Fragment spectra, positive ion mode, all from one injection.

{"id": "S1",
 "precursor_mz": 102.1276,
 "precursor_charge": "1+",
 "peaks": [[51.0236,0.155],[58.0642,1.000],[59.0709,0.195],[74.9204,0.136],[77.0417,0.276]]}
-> C6H16N+; most likely C6H15N as [M+H]+. No structure assigned. Class: Organonitrogen compounds. tR 206 s.
Peak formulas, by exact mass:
  m/z 58.0642 C3H8N+ (loss of C3H8)
Structure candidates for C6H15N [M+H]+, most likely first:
  Triethylamine, CCN(CC)CC, p=30%
  hexylamine, CCCCCCN, p=10%
  Dipropylamine, CCCNCCC, p=9%
  N,N-dimethylbutylamine, CCCCN(C)C, p=9%
  something else, p=42%

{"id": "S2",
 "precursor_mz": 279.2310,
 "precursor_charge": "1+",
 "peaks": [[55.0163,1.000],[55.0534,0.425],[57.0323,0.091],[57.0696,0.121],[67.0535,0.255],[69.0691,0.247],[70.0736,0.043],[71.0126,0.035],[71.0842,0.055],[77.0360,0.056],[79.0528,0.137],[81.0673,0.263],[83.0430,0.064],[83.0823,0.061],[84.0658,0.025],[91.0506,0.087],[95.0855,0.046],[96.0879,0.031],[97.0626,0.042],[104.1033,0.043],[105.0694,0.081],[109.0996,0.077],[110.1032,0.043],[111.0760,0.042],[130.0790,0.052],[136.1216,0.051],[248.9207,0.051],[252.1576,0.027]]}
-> The ion is C18H31O2+. tR 211 s.
Peak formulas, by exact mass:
  m/z 55.0163 C3H3O+
  m/z 55.0534 C4H7+
  m/z 57.0323 C3H5O+
  m/z 57.0696 C4H9+
  m/z 67.0535 C5H7+
  m/z 69.0691 C5H9+
  m/z 71.0842 C5H11+
  m/z 79.0528 C6H7+
  m/z 95.0855 C7H11+ (loss of C11H20O2)
  m/z 105.0694 C8H9+ (loss of C10H22O2)
  m/z 109.0996 C8H13+ (loss of C10H18O2)

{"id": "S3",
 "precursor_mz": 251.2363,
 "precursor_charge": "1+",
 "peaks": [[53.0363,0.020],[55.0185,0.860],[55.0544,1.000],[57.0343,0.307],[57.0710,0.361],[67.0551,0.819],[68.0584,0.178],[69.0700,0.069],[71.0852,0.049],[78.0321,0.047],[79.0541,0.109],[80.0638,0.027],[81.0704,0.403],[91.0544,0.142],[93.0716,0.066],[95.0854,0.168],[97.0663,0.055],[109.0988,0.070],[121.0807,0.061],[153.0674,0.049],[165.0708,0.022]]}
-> The ion is C17H31O+. tR 210 s.
Peak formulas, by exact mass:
  m/z 55.0185 C3H3O+ (loss of C14H28)
  m/z 55.0544 C4H7+ (loss of C13H24O)
  m/z 57.0343 C3H5O+ (loss of C14H26)
  m/z 57.0710 C4H9+ (loss of C13H22O)
  m/z 67.0551 C5H7+ (loss of C12H24O)
  m/z 69.0700 C5H9+ (loss of C12H22O)
  m/z 71.0852 C5H11+ (loss of C12H20O)
  m/z 79.0541 C6H7+ (loss of C11H24O)
  m/z 81.0704 C6H9+ (loss of C11H22O)
  m/z 91.0544 C7H7+ (loss of C10H24O)
  m/z 95.0854 C7H11+ (loss of C10H20O)
Structure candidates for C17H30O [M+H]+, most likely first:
  heptadeca-1,16-dien-3-one, C=CCCCCCCCCCCCCC(=O)C=C, p=35%
  heptadeca-2,12-dienal, CCCCC=CCCCCCCCCC=CC=O, p=6%
  heptadeca-5,16-dien-7-one, C=CCCCCCCCCC(=O)C=CCCCC, p=4%
  heptadeca-12,14,16-trien-6-ol, C=CC=CC=CCCCCCC(O)CCCCC, p=3%
  something else, p=52%

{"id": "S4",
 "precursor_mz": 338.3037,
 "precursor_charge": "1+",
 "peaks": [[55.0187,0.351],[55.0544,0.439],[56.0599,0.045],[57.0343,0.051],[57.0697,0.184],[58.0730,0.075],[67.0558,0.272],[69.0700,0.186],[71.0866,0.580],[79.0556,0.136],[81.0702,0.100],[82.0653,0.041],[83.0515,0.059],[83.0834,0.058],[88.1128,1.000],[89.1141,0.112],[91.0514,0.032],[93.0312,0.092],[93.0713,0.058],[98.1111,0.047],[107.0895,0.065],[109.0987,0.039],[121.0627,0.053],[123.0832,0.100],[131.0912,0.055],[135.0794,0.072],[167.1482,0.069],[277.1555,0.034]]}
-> C21H40NO2+; most likely C21H39NO2 as [M+H]+. No structure assigned. tR 219 s.
Peak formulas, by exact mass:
  m/z 55.0187 C3H3O+
  m/z 55.0544 C4H7+
  m/z 57.0343 C3H5O+
  m/z 57.0697 C4H9+
  m/z 69.0700 C5H9+
  m/z 71.0866 C5H11+
  m/z 79.0556 C6H7+
  m/z 81.0702 C6H9+
  m/z 82.0653 C5H8N+
  m/z 88.1128 C5H14N+
  m/z 93.0713 C7H9+
  m/z 135.0794 C9H11O+

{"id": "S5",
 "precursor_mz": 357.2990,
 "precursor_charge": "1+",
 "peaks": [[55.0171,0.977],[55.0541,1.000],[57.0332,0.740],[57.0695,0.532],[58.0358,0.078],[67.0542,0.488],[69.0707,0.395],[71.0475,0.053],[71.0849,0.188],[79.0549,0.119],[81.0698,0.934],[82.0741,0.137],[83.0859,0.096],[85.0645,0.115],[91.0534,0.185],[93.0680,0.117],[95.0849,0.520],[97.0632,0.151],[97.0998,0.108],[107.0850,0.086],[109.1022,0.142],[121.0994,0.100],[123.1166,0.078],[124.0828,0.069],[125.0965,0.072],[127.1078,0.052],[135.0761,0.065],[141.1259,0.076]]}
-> The ion is C21H41O4+. Class: Glycerolipids. tR 205 s.
Peak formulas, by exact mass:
  m/z 55.0171 C3H3O+
  m/z 55.0541 C4H7+
  m/z 57.0332 C3H5O+
  m/z 57.0695 C4H9+
  m/z 67.0542 C5H7+
  m/z 69.0707 C5H9+
  m/z 71.0849 C5H11+
  m/z 79.0549 C6H7+
  m/z 81.0698 C6H9+
  m/z 83.0859 C6H11+
  m/z 85.0645 C5H9O+
  m/z 91.0534 C7H7+
  m/z 95.0849 C7H11+
  m/z 97.0632 C6H9O+
  m/z 97.0998 C7H13+
  m/z 107.0850 C8H11+
  m/z 109.1022 C8H13+
  m/z 123.1166 C9H15+
  m/z 125.0965 C8H13O+
  m/z 141.1259 C9H17O+

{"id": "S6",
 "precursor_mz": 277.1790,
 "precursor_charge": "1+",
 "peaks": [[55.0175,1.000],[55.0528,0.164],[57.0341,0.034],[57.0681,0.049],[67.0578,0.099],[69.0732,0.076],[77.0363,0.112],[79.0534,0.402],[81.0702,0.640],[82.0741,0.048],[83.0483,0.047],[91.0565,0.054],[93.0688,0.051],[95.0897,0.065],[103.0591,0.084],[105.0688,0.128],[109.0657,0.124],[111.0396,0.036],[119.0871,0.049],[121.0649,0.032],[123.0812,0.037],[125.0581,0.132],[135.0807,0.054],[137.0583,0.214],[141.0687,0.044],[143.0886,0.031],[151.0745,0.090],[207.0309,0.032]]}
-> The ion is C17H25O3+. tR 233 s.
Peak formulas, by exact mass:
  m/z 55.0175 C3H3O+
  m/z 55.0528 C4H7+
  m/z 79.0534 C6H7+ (loss of C11H18O3)
  m/z 81.0702 C6H9+ (loss of C11H16O3)
  m/z 83.0483 C5H7O+ (loss of C12H18O2)
  m/z 93.0688 C7H9+ (loss of C10H16O3)
  m/z 105.0688 C8H9+ (loss of C9H16O3)
  m/z 109.0657 C7H9O+ (loss of C10H16O2)
  m/z 125.0581 C7H9O2+ (loss of C10H16O)
  m/z 135.0807 C9H11O+ (loss of C8H14O2)
  m/z 137.0583 C8H9O2+ (loss of C9H16O)
  m/z 141.0687 C11H9+ (loss of C6H16O3)
  m/z 151.0745 C9H11O2+ (loss of C8H14O)

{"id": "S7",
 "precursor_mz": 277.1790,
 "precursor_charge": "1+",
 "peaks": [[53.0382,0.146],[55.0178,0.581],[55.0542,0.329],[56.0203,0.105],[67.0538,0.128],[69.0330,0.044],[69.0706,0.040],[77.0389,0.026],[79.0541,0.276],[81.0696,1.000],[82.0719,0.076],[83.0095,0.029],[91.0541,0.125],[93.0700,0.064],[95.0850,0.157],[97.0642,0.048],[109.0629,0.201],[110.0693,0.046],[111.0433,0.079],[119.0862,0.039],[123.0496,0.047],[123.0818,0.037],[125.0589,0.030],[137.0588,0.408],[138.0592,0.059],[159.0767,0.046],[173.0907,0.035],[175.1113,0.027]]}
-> The ion is C17H25O3+. tR 232 s.
Peak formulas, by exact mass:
  m/z 53.0382 C4H5+
  m/z 55.0178 C3H3O+
  m/z 55.0542 C4H7+
  m/z 67.0538 C5H7+
  m/z 69.0330 C4H5O+
  m/z 79.0541 C6H7+ (loss of C11H18O3)
  m/z 81.0696 C6H9+ (loss of C11H16O3)
  m/z 91.0541 C7H7+ (loss of C10H18O3)
  m/z 93.0700 C7H9+ (loss of C10H16O3)
  m/z 95.0850 C7H11+ (loss of C10H14O3)
  m/z 97.0642 C6H9O+ (loss of C11H16O2)
  m/z 111.0433 C6H7O2+ (loss of C11H18O)
  m/z 137.0588 C8H9O2+ (loss of C9H16O)

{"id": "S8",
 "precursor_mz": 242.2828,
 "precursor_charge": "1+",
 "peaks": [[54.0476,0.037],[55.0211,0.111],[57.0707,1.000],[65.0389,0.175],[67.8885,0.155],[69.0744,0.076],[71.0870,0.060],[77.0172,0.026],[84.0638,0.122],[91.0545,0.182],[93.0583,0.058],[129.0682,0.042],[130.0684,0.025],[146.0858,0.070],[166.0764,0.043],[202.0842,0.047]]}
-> The ion is C16H36N+. Class: Organonitrogen compounds. tR 214 s.
Peak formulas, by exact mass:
  m/z 57.0707 C4H9+ (loss of C12H27N)

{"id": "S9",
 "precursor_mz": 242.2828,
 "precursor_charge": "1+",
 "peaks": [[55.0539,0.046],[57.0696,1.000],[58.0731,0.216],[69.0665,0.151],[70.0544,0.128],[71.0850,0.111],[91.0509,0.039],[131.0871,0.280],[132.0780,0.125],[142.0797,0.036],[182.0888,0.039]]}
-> The ion is C16H36N+. Class: Organonitrogen compounds. tR 205 s.
Peak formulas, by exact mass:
  m/z 55.0539 C4H7+ (loss of C12H29N)
  m/z 57.0696 C4H9+ (loss of C12H27N)
  m/z 71.0850 C5H11+ (loss of C11H25N)

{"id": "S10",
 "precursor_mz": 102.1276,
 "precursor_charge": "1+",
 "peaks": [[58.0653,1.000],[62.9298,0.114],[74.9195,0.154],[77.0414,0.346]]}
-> C6H16N+; most likely C6H15N as [M+H]+. No structure assigned. Class: Organonitrogen compounds. tR 230 s.
Peak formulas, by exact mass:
  m/z 58.0653 C3H8N+ (loss of C3H8)
Structure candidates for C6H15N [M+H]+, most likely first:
  Triethylamine, CCN(CC)CC, p=38%
  1,3-Dimethylbutylamine, CC(C)CC(C)N, p=11%
  Dipropylamine, CCCNCCC, p=11%
  hexylamine, CCCCCCN, p=7%
  something else, p=33%

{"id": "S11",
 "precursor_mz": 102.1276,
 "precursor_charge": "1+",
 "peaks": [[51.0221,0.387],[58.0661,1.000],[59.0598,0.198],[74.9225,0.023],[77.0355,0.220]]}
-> C6H16N+; most likely C6H15N as [M+H]+. No structure assigned. Class: Organonitrogen compounds. tR 234 s.
Peak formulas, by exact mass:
  m/z 58.0661 C3H8N+ (loss of C3H8)
Structure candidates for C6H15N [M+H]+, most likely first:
  Triethylamine, CCN(CC)CC, p=38%
  1,3-Dimethylbutylamine, CC(C)CC(C)N, p=11%
  N,N-dimethylbutylamine, CCCCN(C)C, p=8%
  something else, p=43%

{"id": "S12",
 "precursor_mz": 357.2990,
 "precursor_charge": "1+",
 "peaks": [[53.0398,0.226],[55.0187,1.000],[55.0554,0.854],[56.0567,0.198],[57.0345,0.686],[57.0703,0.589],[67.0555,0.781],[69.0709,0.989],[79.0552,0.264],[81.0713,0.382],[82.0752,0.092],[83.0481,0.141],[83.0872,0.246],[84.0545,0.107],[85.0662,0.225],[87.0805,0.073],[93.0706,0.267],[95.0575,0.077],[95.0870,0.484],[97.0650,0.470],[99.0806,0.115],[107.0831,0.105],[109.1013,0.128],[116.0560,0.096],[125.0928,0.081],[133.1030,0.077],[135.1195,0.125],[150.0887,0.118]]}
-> The ion is C21H41O4+. Class: Glycerolipids. tR 207 s.
Peak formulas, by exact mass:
  m/z 53.0398 C4H5+
  m/z 55.0187 C3H3O+
  m/z 55.0554 C4H7+
  m/z 57.0345 C3H5O+
  m/z 57.0703 C4H9+
  m/z 67.0555 C5H7+
  m/z 69.0709 C5H9+
  m/z 79.0552 C6H7+
  m/z 81.0713 C6H9+
  m/z 83.0481 C5H7O+
  m/z 85.0662 C5H9O+
  m/z 87.0805 C5H11O+
  m/z 93.0706 C7H9+
  m/z 97.0650 C6H9O+
  m/z 99.0806 C6H11O+
  m/z 109.1013 C8H13+

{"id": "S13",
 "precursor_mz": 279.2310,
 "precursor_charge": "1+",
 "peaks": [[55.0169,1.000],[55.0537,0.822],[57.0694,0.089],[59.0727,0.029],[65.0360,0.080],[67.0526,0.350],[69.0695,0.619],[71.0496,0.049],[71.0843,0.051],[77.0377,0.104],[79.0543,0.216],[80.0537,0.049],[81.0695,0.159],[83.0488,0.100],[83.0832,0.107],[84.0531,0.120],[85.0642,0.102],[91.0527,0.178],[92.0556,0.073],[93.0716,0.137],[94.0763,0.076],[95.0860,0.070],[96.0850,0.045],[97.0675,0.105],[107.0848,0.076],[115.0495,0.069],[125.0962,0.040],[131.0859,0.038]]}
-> The ion is C18H31O2+. tR 211 s.
Peak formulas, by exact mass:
  m/z 55.0169 C3H3O+
  m/z 55.0537 C4H7+
  m/z 57.0694 C4H9+
  m/z 69.0695 C5H9+
  m/z 71.0496 C4H7O+
  m/z 71.0843 C5H11+
  m/z 77.0377 C6H5+
  m/z 79.0543 C6H7+
  m/z 81.0695 C6H9+ (loss of C12H22O2)
  m/z 83.0488 C5H7O+ (loss of C13H24O)
  m/z 85.0642 C5H9O+ (loss of C13H22O)
  m/z 91.0527 C7H7+ (loss of C11H24O2)
  m/z 95.0860 C7H11+ (loss of C11H20O2)
  m/z 107.0848 C8H11+ (loss of C10H20O2)

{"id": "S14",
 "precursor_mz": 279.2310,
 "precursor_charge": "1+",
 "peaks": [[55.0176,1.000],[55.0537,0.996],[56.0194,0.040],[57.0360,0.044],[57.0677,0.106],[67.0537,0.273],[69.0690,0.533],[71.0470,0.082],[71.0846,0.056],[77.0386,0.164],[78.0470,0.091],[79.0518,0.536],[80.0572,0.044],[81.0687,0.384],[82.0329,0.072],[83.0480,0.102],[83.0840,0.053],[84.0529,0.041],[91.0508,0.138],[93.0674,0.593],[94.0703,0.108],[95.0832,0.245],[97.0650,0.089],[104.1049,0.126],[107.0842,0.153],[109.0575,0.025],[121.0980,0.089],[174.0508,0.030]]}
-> The ion is C18H31O2+. tR 211 s.
Peak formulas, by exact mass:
  m/z 55.0176 C3H3O+
  m/z 55.0537 C4H7+
  m/z 67.0537 C5H7+
  m/z 69.0690 C5H9+
  m/z 71.0846 C5H11+
  m/z 77.0386 C6H5+
  m/z 81.0687 C6H9+ (loss of C12H22O2)
  m/z 83.0480 C5H7O+ (loss of C13H24O)
  m/z 83.0840 C6H11+ (loss of C12H20O2)
  m/z 97.0650 C6H9O+ (loss of C12H22O)
  m/z 107.0842 C8H11+ (loss of C10H20O2)

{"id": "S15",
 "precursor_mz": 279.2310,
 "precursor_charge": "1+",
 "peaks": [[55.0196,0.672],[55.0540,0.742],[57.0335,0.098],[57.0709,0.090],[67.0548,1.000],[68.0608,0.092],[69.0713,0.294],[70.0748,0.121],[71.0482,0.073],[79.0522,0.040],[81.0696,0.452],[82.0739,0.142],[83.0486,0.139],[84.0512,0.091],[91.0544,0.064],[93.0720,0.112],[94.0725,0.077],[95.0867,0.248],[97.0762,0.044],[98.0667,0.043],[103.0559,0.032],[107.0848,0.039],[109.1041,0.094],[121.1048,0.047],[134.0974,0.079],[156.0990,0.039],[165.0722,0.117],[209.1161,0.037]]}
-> The ion is C18H31O2+. tR 248 s.
Peak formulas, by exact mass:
  m/z 55.0540 C4H7+
  m/z 57.0335 C3H5O+
  m/z 57.0709 C4H9+
  m/z 67.0548 C5H7+
  m/z 69.0713 C5H9+
  m/z 71.0482 C4H7O+
  m/z 81.0696 C6H9+ (loss of C12H22O2)
  m/z 83.0486 C5H7O+ (loss of C13H24O)
  m/z 91.0544 C7H7+ (loss of C11H24O2)
  m/z 95.0867 C7H11+ (loss of C11H20O2)

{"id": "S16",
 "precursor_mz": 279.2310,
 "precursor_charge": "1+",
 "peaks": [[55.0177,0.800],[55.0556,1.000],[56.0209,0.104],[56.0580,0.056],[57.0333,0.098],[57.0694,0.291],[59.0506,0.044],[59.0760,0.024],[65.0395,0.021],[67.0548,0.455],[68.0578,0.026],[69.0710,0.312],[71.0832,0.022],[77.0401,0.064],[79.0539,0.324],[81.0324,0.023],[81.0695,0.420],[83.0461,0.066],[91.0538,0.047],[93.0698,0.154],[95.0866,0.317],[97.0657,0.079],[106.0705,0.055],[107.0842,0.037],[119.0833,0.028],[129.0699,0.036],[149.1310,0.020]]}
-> The ion is C18H31O2+. tR 210 s.
Peak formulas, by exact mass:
  m/z 55.0177 C3H3O+
  m/z 55.0556 C4H7+
  m/z 57.0333 C3H5O+
  m/z 57.0694 C4H9+
  m/z 67.0548 C5H7+
  m/z 69.0710 C5H9+
  m/z 79.0539 C6H7+
  m/z 81.0695 C6H9+ (loss of C12H22O2)
  m/z 91.0538 C7H7+ (loss of C11H24O2)
  m/z 93.0698 C7H9+ (loss of C11H22O2)
  m/z 95.0866 C7H11+ (loss of C11H20O2)
  m/z 97.0657 C6H9O+ (loss of C12H22O)

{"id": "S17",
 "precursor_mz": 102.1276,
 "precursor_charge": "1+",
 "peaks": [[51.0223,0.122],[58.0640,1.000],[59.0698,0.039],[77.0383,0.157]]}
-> C6H16N+; most likely C6H15N as [M+H]+. No structure assigned. tR 211 s.
Peak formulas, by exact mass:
  m/z 58.0640 C3H8N+ (loss of C3H8)
Structure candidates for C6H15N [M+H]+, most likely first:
  Triethylamine, CCN(CC)CC, p=35%
  1,3-Dimethylbutylamine, CC(C)CC(C)N, p=10%
  4-methylpentan-1-amine, CC(C)CCCN, p=9%
  N,N-dimethylbutylamine, CCCCN(C)C, p=6%
  something else, p=40%

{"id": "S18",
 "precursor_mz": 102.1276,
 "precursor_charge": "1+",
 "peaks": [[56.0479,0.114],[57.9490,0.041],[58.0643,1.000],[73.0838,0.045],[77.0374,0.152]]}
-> C6H16N+; most likely C6H15N as [M+H]+. No structure assigned. Class: Organonitrogen compounds. tR 227 s.
Peak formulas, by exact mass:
  m/z 58.0643 C3H8N+ (loss of C3H8)
Structure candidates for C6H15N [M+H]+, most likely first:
  Triethylamine, CCN(CC)CC, p=43%
  Dipropylamine, CCCNCCC, p=7%
  N,N-dimethylbutylamine, CCCCN(C)C, p=7%
  something else, p=43%

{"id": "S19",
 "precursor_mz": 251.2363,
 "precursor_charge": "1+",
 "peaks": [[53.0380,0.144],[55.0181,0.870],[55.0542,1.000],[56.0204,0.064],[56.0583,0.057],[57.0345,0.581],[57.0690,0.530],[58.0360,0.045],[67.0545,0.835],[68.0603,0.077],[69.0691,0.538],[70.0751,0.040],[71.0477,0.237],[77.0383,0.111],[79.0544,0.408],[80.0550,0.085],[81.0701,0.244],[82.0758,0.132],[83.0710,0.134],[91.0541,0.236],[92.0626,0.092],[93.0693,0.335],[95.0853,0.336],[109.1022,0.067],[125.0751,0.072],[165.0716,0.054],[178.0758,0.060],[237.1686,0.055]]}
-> The ion is C17H31O+. tR 210 s.
Peak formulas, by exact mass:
  m/z 53.0380 C4H5+ (loss of C13H26O)
  m/z 55.0181 C3H3O+ (loss of C14H28)
  m/z 55.0542 C4H7+ (loss of C13H24O)
  m/z 57.0345 C3H5O+ (loss of C14H26)
  m/z 57.0690 C4H9+ (loss of C13H22O)
  m/z 67.0545 C5H7+ (loss of C12H24O)
  m/z 69.0691 C5H9+ (loss of C12H22O)
  m/z 71.0477 C4H7O+ (loss of C13H24)
  m/z 77.0383 C6H5+ (loss of C11H26O)
  m/z 79.0544 C6H7+ (loss of C11H24O)
  m/z 81.0701 C6H9+ (loss of C11H22O)
  m/z 91.0541 C7H7+ (loss of C10H24O)
  m/z 93.0693 C7H9+ (loss of C10H22O)
  m/z 95.0853 C7H11+ (loss of C10H20O)
  m/z 109.1022 C8H13+ (loss of C9H18O)
Structure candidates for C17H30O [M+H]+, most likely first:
  heptadeca-1,16-dien-3-one, C=CCCCCCCCCCCCCC(=O)C=C, p=35%
  heptadeca-2,12-dienal, CCCCC=CCCCCCCCCC=CC=O, p=6%
  heptadeca-5,16-dien-7-one, C=CCCCCCCCCC(=O)C=CCCCC, p=4%
  heptadeca-12,14,16-trien-6-ol, C=CC=CC=CCCCCCC(O)CCCCC, p=3%
  something else, p=52%

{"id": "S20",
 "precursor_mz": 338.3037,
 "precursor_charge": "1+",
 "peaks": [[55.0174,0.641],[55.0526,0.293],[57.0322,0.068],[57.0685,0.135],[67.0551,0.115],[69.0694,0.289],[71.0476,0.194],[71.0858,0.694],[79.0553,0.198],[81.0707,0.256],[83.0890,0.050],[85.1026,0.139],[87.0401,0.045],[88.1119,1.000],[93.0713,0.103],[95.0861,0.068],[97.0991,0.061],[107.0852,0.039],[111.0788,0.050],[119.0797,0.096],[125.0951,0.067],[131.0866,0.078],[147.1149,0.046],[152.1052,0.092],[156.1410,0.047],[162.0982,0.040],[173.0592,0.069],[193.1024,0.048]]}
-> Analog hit: *NCCCCC with * = one 16:1 acyl chain | [M+H]+ | delta +13.9793 | +O -H2. Ion C21H40NO2+, neutral C21H39NO2. Treat the relationship as a lead only. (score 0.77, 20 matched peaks). tR 219 s.
Peak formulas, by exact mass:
  m/z 55.0174 C3H3O+
  m/z 57.0685 C4H9+
  m/z 67.0551 C5H7+
  m/z 69.0694 C5H9+
  m/z 71.0476 C4H7O+
  m/z 71.0858 C5H11+
  m/z 79.0553 C6H7+
  m/z 81.0707 C6H9+
  m/z 85.1026 C6H13+
  m/z 88.1119 C5H14N+
  m/z 93.0713 C7H9+
  m/z 95.0861 C7H11+
  m/z 107.0852 C8H11+
  m/z 111.0788 C7H11O+
  m/z 125.0951 C8H13O+

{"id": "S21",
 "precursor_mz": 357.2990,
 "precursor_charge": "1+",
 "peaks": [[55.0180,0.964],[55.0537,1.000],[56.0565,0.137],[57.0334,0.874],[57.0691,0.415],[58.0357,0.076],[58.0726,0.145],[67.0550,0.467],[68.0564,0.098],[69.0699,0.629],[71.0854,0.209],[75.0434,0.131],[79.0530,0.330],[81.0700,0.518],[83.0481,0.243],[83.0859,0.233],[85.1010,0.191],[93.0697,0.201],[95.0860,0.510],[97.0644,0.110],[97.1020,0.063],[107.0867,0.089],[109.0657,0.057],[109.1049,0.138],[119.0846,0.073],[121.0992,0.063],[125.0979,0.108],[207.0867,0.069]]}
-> The ion is C21H41O4+. Class: Glycerolipids. tR 206 s.
Peak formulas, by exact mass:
  m/z 55.0180 C3H3O+
  m/z 55.0537 C4H7+
  m/z 57.0334 C3H5O+
  m/z 57.0691 C4H9+
  m/z 67.0550 C5H7+
  m/z 69.0699 C5H9+
  m/z 71.0854 C5H11+
  m/z 75.0434 C3H7O2+
  m/z 79.0530 C6H7+
  m/z 81.0700 C6H9+
  m/z 83.0481 C5H7O+
  m/z 83.0859 C6H11+
  m/z 85.1010 C6H13+
  m/z 93.0697 C7H9+
  m/z 95.0860 C7H11+
  m/z 97.0644 C6H9O+
  m/z 97.1020 C7H13+
  m/z 107.0867 C8H11+
  m/z 109.0657 C7H9O+
  m/z 119.0846 C9H11+

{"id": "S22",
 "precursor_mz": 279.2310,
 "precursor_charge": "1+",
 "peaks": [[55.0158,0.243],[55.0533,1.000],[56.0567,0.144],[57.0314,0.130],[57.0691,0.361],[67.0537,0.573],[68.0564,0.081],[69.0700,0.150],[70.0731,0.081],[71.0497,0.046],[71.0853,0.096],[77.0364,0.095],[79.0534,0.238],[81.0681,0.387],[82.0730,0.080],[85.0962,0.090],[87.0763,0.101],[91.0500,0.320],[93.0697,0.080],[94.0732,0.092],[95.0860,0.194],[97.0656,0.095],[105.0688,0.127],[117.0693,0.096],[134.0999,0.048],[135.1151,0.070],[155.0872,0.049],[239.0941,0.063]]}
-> The ion is C18H31O2+. tR 212 s.
Peak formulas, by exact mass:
  m/z 55.0533 C4H7+
  m/z 57.0691 C4H9+
  m/z 67.0537 C5H7+
  m/z 69.0700 C5H9+
  m/z 71.0497 C4H7O+
  m/z 71.0853 C5H11+
  m/z 79.0534 C6H7+
  m/z 93.0697 C7H9+ (loss of C11H22O2)
  m/z 95.0860 C7H11+ (loss of C11H20O2)
  m/z 97.0656 C6H9O+ (loss of C12H22O)
  m/z 105.0688 C8H9+ (loss of C10H22O2)
  m/z 117.0693 C9H9+ (loss of C9H22O2)

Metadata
Source given for the study: Marine sponges, algae and tunicates
Preparation in this study: Ethanol extracts partitioned with n-BuOH, analysed by UPLC-QTOF-MS/MS (Agilent 6545); pure compounds run as authentic standards.
Study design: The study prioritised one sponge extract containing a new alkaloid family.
Material: marine sponge n-BuOH extract
Extract: n-BuOH partition of EtOH extract
Method: UPLC-QTOF MS/MS, Agilent 6545
Dataset: Marine Specimens Lab
